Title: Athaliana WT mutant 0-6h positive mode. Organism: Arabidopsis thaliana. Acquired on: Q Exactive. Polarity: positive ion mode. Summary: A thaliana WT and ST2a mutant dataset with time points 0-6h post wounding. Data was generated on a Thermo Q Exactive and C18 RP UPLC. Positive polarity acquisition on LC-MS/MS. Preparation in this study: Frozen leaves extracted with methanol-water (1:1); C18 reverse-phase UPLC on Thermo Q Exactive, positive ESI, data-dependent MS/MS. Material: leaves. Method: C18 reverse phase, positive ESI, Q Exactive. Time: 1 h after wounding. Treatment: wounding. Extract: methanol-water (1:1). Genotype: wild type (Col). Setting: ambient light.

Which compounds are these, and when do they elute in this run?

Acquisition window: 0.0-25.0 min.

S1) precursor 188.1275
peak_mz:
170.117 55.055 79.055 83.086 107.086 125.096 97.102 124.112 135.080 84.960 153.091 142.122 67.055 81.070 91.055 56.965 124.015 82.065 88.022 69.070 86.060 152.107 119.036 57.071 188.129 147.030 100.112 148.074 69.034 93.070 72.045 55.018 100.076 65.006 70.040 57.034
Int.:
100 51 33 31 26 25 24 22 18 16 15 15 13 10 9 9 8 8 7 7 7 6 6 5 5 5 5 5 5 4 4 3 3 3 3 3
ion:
[C9H16NO2+ (loss of H2O)] [C4H7+] [C6H7+] [C6H11+] [C8H11+ (loss of CH7NO3)] [C8H13O+ (loss of CH5NO2)] [C7H13+ (loss of C2H5NO3)] [C8H14N+ (loss of CH2O2 + H2O)] [C9H11O+ (loss of 2 H2O + NH3)] - [C9H13O2+ (loss of H2O + NH3)] [C8H16NO+ (loss of CH2O2)] [C5H7+] [C6H9+] [C7H7+ (loss of C2H11NO3)] - - [C5H8N+] - [C5H9+] [C4H8NO+] [C9H14NO+ (loss of 2 H2O)] - [C4H9+] [C9H18NO3+ precursor] - [C6H14N+ (loss of C3H4O3)] - [C4H5O+] [C7H9+ (loss of C2H9NO3)] - - - - - -
Ion C9H18NO3+, likely [M+H]+ of C9H17NO3; structure open. Likely class: Fatty Acyls. Retention 412 s.
Chance of each structure for C9H17NO3 [M+H]+: 9-amino-9-oxononanoic acid, NC(=O)CCCCCCCC(=O)O, p=33% | other, p=67%

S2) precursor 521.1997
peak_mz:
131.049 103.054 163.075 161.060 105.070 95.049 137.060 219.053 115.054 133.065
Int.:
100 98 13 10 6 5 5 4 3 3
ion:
[C9H7O+] [C8H7+] [C10H11O2+] [C10H9O2+] [C8H9+] [C6H7O+] [C8H9O2+] - - -
The ion is C26H33O11+. Retention 364 s.

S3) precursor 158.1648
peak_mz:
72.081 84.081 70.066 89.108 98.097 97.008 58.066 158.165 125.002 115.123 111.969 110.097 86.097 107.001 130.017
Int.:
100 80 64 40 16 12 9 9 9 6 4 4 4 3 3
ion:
[C4H10N+ (loss of C4H10N2)] [C5H10N+ (loss of C3H10N2)] [C4H8N+ (loss of C4H12N2)] [C4H13N2+ (loss of C4H7N)] [C6H12N+ (loss of C2H8N2)] - [C3H8N+] [C8H20N3+ precursor] - [C6H15N2+ (loss of C2H5N)] - - - - -
Ion C8H20N3+, likely [M+H]+ of C8H19N3; structure open. Likely class: Organonitrogen compounds. Retention 108 s.
Chance of each structure for C8H19N3 [M+H]+: NCC=CCNCCCCN (in silico), p=15% | CNCCCNCC=CCN (in silico), p=3% | other, p=82%

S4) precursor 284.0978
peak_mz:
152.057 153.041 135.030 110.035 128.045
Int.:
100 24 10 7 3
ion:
[C5H6N5O+] [C5H5N4O2+] - [C4H4N3O+] -
Ion C10H14N5O5+, likely [M+H]+ of C10H13N5O5; structure open. Likely class: Purine nucleosides. Retention 254 s.
Chance of each structure for C10H13N5O5 [M+H]+: Guanosine, Nc1nc2c(ncn2C2OC(CO)C(O)C2O)c(=O)[nH]1, p=37% | other, p=63%

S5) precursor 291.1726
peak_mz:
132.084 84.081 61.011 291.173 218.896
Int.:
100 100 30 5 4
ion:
[C6H14NS+] [C5H10N+] [C2H5S+] [C13H27N2O3S+ precursor] -
Ion C13H27N2O3S+, likely [M+H]+ of C13H26N2O3S; structure open. Retention 366 s.

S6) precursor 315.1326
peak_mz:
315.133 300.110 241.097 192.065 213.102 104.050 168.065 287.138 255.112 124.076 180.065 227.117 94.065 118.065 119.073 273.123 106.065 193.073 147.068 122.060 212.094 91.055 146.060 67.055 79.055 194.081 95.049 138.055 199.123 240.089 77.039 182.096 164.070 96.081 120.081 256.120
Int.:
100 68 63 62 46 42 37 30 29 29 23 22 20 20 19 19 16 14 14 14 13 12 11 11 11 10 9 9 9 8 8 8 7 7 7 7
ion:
[C17H19N2O4+ precursor] [C16H16N2O4+•] [C14H13N2O2+ (loss of C3H6O2)] [C10H10NO3+] [C13H13N2O+] [C7H6N+] [C8H10NO3+] - - [C7H10NO+] [C9H10NO3+] [C14H15N2O+ (loss of C3H4O3)] [C6H8N+] [C8H8N+] [C8H9N+•] - [C7H8N+] [C10H11NO3+•] [C9H9NO+•] [C7H8NO+] - [C7H7+] [C9H8NO+] [C5H7+] [C6H7+] [C10H12NO3+] [C6H7O+] [C7H8NO2+] [C13H15N2+] [C14H12N2O2+•] [C6H5+] [C13H12N+] [C9H10NO2+] [C6H10N+] [C8H10N+] [C15H16N2O2+•]
Formula only (level 4): C17H18N2O4, [M+H]+. Retention 433 s.

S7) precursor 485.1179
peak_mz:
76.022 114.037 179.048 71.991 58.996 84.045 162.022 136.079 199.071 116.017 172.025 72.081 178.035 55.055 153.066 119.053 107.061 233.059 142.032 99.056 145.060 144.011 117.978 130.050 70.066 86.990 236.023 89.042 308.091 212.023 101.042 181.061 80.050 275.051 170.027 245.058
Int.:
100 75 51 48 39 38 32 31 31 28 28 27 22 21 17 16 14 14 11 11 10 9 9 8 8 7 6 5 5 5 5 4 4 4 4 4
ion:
[C2H6NS+] [C5H8NS+] - [C2H2NS+] [C2H3S+] [C4H6NO+] [C5H8NO3S+] [C5H14NOS+] [C8H11N2O4+] [C4H6NOS+] - [C4H10N+] - [C4H7+] [C7H9N2O2+] [C5H11OS+] [C6H7N2+] - [C6H8NOS+] [C4H7N2O+] [C5H9N2O3+] [C5H6NO2S+] - [C5H8NO3+] [C4H8N+] [C3H3OS+] [C7H10NO6S+] [C4H9S+] [C10H18N3O6S+] [C5H10NO6S+] [C5H9S+] [C8H9N2O3+] [C5H6N+] - [C7H8NO2S+] -
Ion C16H29N4O7S3+, likely [M+H]+ of C16H28N4O7S3; structure open. Likely class: Carboxylic acids and derivatives. Retention 310 s.
Chance of each structure for C16H28N4O7S3 [M+H]+: Sulforaphane-glutathione, C[S+]([O-])CCCCN=C(S)SCC(NC(=O)CCC(N)C(=O)O)C(=O)NCC(=O)O, p=58% | other, p=42%

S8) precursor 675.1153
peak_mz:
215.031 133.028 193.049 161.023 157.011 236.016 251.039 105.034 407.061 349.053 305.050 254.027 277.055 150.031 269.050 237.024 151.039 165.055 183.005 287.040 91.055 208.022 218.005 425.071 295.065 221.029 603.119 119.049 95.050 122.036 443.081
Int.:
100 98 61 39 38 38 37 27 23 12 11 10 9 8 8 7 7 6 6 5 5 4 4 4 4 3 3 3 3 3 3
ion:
[C10H8NaO4+] [C8H5O2+] [C10H9O4+] [C9H5O3+] [C4H6NaO5+] [C7H8O9+•] [C8H11O9+] [C7H5O+] - [C14H14NaO9+] [C11H13O10+] - [C10H13O9+] - [C8H13O10+] [C7H9O9+] [C8H7O3+] [C9H9O3+] - [C11H11O9+] [C7H7+] - - - - - - - - - -
Ion C28H28NaO18+, likely [2M+Na]+ of C14H14O9; structure open. This ion alone may not settle the call. Retention 407 s.

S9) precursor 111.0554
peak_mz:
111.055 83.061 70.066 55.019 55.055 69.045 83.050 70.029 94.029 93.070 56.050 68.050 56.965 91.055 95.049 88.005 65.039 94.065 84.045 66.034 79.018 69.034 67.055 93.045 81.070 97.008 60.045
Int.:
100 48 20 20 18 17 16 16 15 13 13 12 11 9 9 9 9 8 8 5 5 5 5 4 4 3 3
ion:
[C5H7N2O+ precursor] [C4H7N2+ (loss of CO)] - [C3H3O+ (loss of C2H4N2)] [C4H7+ (loss of CN2O)] [C3H5N2+ (loss of C2H2O)] - [C3H4NO+ (loss of C2H3N)] [C5H4NO+ (loss of NH3)] - [C3H6N+ (loss of C2HNO)] [C4H6N+ (loss of HNCO)] - - - - - - [C4H6NO+ (loss of HCN)] [C4H4N+ (loss of CH3NO)] - [C4H5O+ (loss of CH2N2)] - [C5H5N2+ (loss of H2O)] - - -
The ion is C5H7N2O+. Retention 138 s.

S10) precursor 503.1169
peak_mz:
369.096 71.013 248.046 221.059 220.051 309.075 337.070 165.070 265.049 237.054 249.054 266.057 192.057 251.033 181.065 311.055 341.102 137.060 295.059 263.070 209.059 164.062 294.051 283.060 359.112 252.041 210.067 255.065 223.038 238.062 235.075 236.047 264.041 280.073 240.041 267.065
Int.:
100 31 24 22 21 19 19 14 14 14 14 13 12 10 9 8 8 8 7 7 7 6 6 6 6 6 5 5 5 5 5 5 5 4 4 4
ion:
[C20H17O7+] [C3H3O2+] - [C15H9O2+] - [C18H13O5+] [C19H13O6+] [C13H9+] - - [C16H9O3+] [C16H10O4+•] [C14H8O+•] - [C13H9O+] [C17H11O6+] [C19H17O6+] [C8H9O2+] - - [C14H9O2+] - - [C16H11O5+] [C19H19O7+] - - - - - [C16H11O2+] - - - - -
Ion C24H23O12+, likely [M+H]+ of C24H22O12; structure open. Retention 455 s.

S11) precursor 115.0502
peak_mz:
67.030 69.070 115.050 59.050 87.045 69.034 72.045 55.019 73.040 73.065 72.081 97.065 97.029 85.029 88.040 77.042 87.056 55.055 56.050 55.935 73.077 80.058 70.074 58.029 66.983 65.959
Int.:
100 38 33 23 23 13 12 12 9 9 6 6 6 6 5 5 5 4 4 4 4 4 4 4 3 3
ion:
[C3H3N2+ (loss of CH4O2)] - [C4H7N2O2+ precursor] [C3H7O+ (loss of CN2O)] - - [C3H6NO+ (loss of HNCO)] [C3H3O+ (loss of CH4N2O)] [C2H5N2O+ (loss of C2H2O)] - - - - - [C3H6NO2+ (loss of HCN)] - [C3H7N2O+ (loss of CO)] - [C3H6N+ (loss of CHNO2)] - - - - - - -
Ion C4H7N2O2+, likely [M+H]+ of C4H6N2O2; structure open. Retention 136 s.
